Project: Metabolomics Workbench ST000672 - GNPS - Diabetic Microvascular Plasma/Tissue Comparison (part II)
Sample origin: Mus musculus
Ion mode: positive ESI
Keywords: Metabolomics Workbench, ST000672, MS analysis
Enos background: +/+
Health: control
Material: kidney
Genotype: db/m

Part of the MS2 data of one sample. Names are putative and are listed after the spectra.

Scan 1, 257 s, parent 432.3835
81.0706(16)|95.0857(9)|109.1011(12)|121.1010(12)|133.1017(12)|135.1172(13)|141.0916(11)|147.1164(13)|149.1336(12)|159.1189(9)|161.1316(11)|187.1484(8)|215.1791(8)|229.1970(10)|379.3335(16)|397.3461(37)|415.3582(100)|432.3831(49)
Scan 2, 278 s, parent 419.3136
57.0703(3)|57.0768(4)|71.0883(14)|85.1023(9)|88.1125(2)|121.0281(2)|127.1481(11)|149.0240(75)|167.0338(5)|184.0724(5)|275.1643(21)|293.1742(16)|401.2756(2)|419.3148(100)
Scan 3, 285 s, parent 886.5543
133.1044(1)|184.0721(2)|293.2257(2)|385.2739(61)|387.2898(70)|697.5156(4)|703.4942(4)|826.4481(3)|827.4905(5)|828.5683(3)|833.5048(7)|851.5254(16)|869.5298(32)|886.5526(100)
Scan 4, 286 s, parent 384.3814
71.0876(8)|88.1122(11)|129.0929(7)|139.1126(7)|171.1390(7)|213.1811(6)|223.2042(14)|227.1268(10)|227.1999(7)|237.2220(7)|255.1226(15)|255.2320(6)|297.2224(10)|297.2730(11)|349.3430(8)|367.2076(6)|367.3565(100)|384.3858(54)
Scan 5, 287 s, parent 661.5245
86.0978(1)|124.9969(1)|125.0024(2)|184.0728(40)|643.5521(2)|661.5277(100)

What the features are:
1 (432.3835): The ion is C28H50NO2+.
Annotated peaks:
432.3831 = C28H50NO2+ (precursor)
415.3582 = C28H47O2+ (loss of NH3)
397.3461 = C28H45O+ (loss of H2O + NH3)
379.3335 = C28H43+ (loss of 2 H2O + NH3)
229.1970 = C17H25+
215.1791 = C16H23+
187.1484 = C14H19+
161.1316 = C12H17+
149.1336 = C11H17+
147.1164 = C11H15+
141.0916 = C8H13O2+
135.1172 = C10H15+
133.1017 = C10H13+
121.1010 = C9H13+
109.1011 = C8H13+
95.0857 = C7H11+
81.0706 = C6H9+
2 (419.3136): The ion is C26H43O4+. Likely class: Benzene and substituted derivatives.
Annotated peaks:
419.3148 = C26H43O4+ (precursor)
293.1742 = C17H25O4+
275.1643 = C17H23O3+
167.0338 = C8H7O4+
149.0240 = C8H5O3+
127.1481 = C9H19+
85.1023 = C6H13+
3 (886.5543): C50H77O10P, [M+NH4]+: BMP 22:5_22:6 or an isomer (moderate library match).
Annotated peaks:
886.5526 = C50H81NO10P+ (precursor)
387.2898 = C25H39O3+
4 (384.3814): The ion is C24H50NO2+.
Annotated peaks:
384.3858 = C24H50NO2+ (precursor)
367.3565 = C24H47O2+ (loss of NH3)
255.2320 = C16H31O2+
227.1999 = C14H27O2+
171.1390 = C10H19O2+
139.1126 = C9H15O+
88.1122 = C5H14N+
5 (661.5245): [M+H]+ of SM 31:1;O2, C36H73N2O6P (rule-based lipid annotation).
